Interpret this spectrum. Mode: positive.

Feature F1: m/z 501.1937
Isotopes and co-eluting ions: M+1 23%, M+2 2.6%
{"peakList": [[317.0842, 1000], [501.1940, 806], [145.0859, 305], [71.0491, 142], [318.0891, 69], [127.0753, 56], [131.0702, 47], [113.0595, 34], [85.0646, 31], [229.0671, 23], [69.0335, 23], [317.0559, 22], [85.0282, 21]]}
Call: C21H34NaO12+; most likely C21H34O12 as [M+Na]+. No structure assigned. Confidence 0.98. It comes off at 280 s. Collision energy 60.
Structure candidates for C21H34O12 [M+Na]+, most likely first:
  CC(C)(O)C1CC=C(C(=O)OC2OC(COC3OCC(O)C(O)C3O)C(O)C(O)C2O)CC1, p=0.28
  not listed, p=0.72
Peaks:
  501.1940: C21H34NaO12+ precursor
  317.0842: C11H18NaO9+
  145.0859: C7H13O3+
  131.0702: C6H11O3+
  127.0753: C7H11O2+
  71.0491: C4H7O+

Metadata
Source: Quercus ilex
MS platform: Thermo Q Exactive Orbitrap
Time: day 12
Method: positive mode
Treatment: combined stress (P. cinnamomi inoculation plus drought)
Material: leaf
Run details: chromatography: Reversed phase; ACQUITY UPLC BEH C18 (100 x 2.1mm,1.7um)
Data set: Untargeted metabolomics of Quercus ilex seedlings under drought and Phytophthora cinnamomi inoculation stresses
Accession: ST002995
